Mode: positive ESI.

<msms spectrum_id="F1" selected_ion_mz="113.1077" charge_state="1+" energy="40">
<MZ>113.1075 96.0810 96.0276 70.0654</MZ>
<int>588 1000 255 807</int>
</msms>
Likely formula C6H12N2 ([M+H]+, ion C6H13N2+). tR 5.7 min.
Assigned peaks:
- m/z 70.0654 C4H8N+ (C2H5N lost)
- m/z 96.0810 C6H10N+ (NH3 lost)
- m/z 113.1075 C6H13N2+ (precursor)

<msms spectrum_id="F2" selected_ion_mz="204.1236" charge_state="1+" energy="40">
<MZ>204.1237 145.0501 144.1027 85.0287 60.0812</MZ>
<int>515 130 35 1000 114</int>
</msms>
Composition C9H18NO4+; not identified further. Likely class: Carboxylic acids and derivatives. tR 5.7 min.
Assigned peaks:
- m/z 60.0812 C3H10N+
- m/z 85.0287 C4H5O2+
- m/z 145.0501 C6H9O4+ (C3H9N lost)
- m/z 204.1237 C9H18NO4+ (precursor)

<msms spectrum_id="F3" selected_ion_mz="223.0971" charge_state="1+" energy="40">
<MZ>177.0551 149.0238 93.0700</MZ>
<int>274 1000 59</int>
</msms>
Composition C12H15O4+; not identified further. Likely class: Benzene and substituted derivatives. tR 5.7 min.
Assigned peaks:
- m/z 93.0700 C7H9+
- m/z 149.0238 C8H5O3+ (C4H10O lost)
- m/z 177.0551 C10H9O3+ (C2H6O lost)

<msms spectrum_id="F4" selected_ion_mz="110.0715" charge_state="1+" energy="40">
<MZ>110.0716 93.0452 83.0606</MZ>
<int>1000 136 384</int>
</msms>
Composition C5H8N3+; not identified further. Possibly formed in the source. tR 5.7 min.
Assigned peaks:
- m/z 83.0606 C4H7N2+ (HCN lost)
- m/z 93.0452 C5H5N2+ (NH3 lost)
- m/z 110.0716 C5H8N3+ (precursor)

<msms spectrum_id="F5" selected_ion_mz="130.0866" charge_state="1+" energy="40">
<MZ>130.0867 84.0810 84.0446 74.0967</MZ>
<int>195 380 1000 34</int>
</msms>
Likely formula C6H11NO2 ([M+H]+, ion C6H12NO2+). tR 5.7 min.
Assigned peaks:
- m/z 84.0446 C4H6NO+ (C2H6O lost)
- m/z 84.0810 C5H10N+ (CH2O2 lost)
- m/z 130.0867 C6H12NO2+ (precursor)
Chance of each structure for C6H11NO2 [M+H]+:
- Pipecolic acid, O=C(O)C1CCCCN1 (0.32)
- something else (0.68)

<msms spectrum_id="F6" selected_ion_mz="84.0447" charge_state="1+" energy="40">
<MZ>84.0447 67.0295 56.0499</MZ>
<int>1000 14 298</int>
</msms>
Composition C4H6NO+; not identified further. Possibly formed in the source. tR 5.7 min.
Assigned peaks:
- m/z 56.0499 C3H6N+ (CO lost)
- m/z 84.0447 C4H6NO+ (precursor)

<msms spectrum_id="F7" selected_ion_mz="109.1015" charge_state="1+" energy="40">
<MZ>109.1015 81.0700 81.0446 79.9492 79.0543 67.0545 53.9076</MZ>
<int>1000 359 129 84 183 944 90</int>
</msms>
Composition C8H13+; not identified further. Possibly formed in the source. tR 5.8 min.
Assigned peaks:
- m/z 67.0545 C5H7+ (C3H6 lost)
- m/z 79.0543 C6H7+ (C2H6 lost)
- m/z 81.0700 C6H9+ (C2H4 lost)
- m/z 109.1015 C8H13+ (precursor)

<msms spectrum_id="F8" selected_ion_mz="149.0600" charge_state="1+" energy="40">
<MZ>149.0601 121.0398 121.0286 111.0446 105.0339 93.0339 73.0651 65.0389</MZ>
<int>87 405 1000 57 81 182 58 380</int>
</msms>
Composition C9H9O2+; not identified further. tR 5.8 min.
Assigned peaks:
- m/z 65.0389 C5H5+ (C4H4O2 lost)
- m/z 93.0339 C6H5O+ (C3H4O lost)
- m/z 105.0339 C7H5O+ (C2H4O lost)
- m/z 111.0446 C6H7O2+ (C3H2 lost)
- m/z 121.0286 C7H5O2+ (C2H4 lost)
- m/z 149.0601 C9H9O2+ (precursor)
Chance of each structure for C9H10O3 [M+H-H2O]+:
- Ethyl salicylate, CCOC(=O)c1ccccc1O (0.20)
- 2-Ethoxybenzoic acid, CCOc1ccccc1C(=O)O (0.03)
- something else (0.77)

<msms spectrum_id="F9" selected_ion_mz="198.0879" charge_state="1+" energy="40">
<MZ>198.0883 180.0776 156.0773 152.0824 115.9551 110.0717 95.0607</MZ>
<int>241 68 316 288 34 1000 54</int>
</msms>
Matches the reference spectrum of N-Acetylhistidine. Formula C8H11N3O3, ion [M+H]+, structure CC(=O)NC(Cc1cnc[nH]1)C(=O)O. (Organic acids and derivatives / Carboxylic acids and derivatives). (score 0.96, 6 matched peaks). tR 5.8 min.
Assigned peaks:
- m/z 95.0607 C5H7N2+
- m/z 110.0717 C5H8N3+ histidine immonium
- m/z 152.0824 C7H10N3O+ (CH2O2 lost)
- m/z 156.0773 C6H10N3O2+ (C2H2O lost)
- m/z 180.0776 C8H10N3O2+ (H2O lost)
- m/z 198.0883 C8H12N3O3+ (precursor)

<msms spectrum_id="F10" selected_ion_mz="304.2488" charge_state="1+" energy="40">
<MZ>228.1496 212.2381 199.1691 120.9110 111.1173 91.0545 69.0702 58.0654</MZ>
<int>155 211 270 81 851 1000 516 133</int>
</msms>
Composition C16H34NO4+; not identified further. Likely class: Carboxylic acids and derivatives. tR 5.8 min.
Assigned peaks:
- m/z 69.0702 C5H9+
- m/z 91.0545 C7H7+
- m/z 111.1173 C8H15+
- m/z 199.1691 C12H23O2+
- m/z 212.2381 C14H30N+ (C2H4O4 lost)

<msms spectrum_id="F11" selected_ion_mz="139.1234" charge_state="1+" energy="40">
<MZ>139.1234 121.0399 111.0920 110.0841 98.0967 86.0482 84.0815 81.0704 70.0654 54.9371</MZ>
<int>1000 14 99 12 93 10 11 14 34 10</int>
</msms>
Composition C8H15N2+; not identified further. tR 5.8 min.
Assigned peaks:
- m/z 70.0654 C4H8N+ (C4H7N lost)
- m/z 81.0704 C6H9+ (C2H6N2 lost)
- m/z 84.0815 C5H10N+ (C3H5N lost)
- m/z 98.0967 C6H12N+ (C2H3N lost)
- m/z 111.0920 C6H11N2+ (C2H4 lost)
- m/z 139.1234 C8H15N2+ (precursor)

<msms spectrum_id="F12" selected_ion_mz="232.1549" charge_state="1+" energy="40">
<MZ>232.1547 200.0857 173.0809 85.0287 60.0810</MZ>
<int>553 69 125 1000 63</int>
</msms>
CAR 4:0, C11H21NO4, [M+H]+; acylcarnitine by its class-specific fragments. tR 5.8 min.
Assigned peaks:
- m/z 60.0810 C3H10N+
- m/z 85.0287 C4H5O2+
- m/z 173.0809 C8H13O4+ (C3H9N lost)
- m/z 232.1547 C11H22NO4+ (precursor)

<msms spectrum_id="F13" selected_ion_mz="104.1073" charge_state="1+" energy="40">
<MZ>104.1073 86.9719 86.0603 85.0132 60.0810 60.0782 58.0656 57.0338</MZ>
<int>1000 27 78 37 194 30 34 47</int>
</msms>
Composition C5H14NO+; not identified further. Possibly formed in the source. tR 5.8 min.
Assigned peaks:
- m/z 57.0338 C3H5O+ (C2H9N lost)
- m/z 58.0656 C3H8N+ (C2H6O lost)
- m/z 60.0810 C3H10N+ (C2H4O lost)
- m/z 104.1073 C5H14NO+ (precursor)

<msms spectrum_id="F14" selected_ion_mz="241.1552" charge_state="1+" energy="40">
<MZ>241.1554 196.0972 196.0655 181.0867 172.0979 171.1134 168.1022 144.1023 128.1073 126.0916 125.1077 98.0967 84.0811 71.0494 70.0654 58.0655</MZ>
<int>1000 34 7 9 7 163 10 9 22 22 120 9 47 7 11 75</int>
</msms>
Ion formula probably C12H21N2O3+. tR 5.8 min.
Assigned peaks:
- m/z 58.0655 C3H8N+
- m/z 70.0654 C4H8N+
- m/z 71.0494 C4H7O+
- m/z 84.0811 C5H10N+
- m/z 98.0967 C6H12N+
- m/z 125.1077 C7H13N2+
- m/z 126.0916 C7H12NO+
- m/z 128.1073 C7H14NO+
- m/z 144.1023 C7H14NO2+ (C5H7NO lost)
- m/z 168.1022 C9H14NO2+ (C3H7NO lost)
- m/z 171.1134 C8H15N2O2+ (C4H6O lost)
- m/z 172.0979 C8H14NO3+ (C4H7N lost)
- m/z 181.0867 C10H13O3+ (C2H8N2 lost)
- m/z 196.0972 C10H14NO3+ (C2H7N lost)
- m/z 241.1554 C12H21N2O3+ (precursor)

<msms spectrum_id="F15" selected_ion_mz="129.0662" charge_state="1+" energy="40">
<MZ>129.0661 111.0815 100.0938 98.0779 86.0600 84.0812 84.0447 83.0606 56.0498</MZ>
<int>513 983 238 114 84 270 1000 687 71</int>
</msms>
Composition C5H9N2O2+; not identified further. tR 5.8 min.
Assigned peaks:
- m/z 56.0498 C3H6N+ (C2H3NO2 lost)
- m/z 83.0606 C4H7N2+ (CH2O2 lost)
- m/z 84.0447 C4H6NO+ (CH3NO lost)
- m/z 86.0600 C4H8NO+ (HNCO lost)
- m/z 129.0661 C5H9N2O2+ (precursor)
Chance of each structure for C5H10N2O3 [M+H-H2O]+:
- Glutamine, NC(=O)CCC(N)C(=O)O (0.30)
- something else (0.70)

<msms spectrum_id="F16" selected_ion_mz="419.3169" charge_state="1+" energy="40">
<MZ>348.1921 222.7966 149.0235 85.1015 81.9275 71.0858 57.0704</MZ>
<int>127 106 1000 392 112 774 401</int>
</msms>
Composition C26H43O4+; not identified further. Likely class: Benzene and substituted derivatives. tR 5.8 min.
Assigned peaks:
- m/z 57.0704 C4H9+
- m/z 71.0858 C5H11+
- m/z 85.1015 C6H13+
- m/z 149.0235 C8H5O3+

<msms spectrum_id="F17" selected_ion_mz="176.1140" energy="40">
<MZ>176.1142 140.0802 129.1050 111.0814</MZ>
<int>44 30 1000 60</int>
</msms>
No confident match or formula. tR 5.8 min.

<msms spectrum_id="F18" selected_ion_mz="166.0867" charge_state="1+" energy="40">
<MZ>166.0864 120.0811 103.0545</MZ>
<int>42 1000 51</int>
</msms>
Neutral formula C9H11NO2 ([M+H]+); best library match Phenylalanine, SMILES NC(Cc1ccccc1)C(=O)O. tR 5.8 min.
Assigned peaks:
- m/z 103.0545 C8H7+ (CH5NO2 lost)
- m/z 120.0811 C8H10N+ (CH2O2 lost)
- m/z 166.0864 C9H12NO2+ (precursor)

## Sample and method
Acquired on: Thermo Q Exactive HF-X Orbitrap
Study design: Mice were infected intraperitoneally with Escherichia coli and serum was collected 48 hours later to study changes in microbial metabolites. Infected mice are compared with uninfected controls by non-targeted metabolomics.
Run type: pooled QC
Method: positive ion data-dependent MS/MS
Sample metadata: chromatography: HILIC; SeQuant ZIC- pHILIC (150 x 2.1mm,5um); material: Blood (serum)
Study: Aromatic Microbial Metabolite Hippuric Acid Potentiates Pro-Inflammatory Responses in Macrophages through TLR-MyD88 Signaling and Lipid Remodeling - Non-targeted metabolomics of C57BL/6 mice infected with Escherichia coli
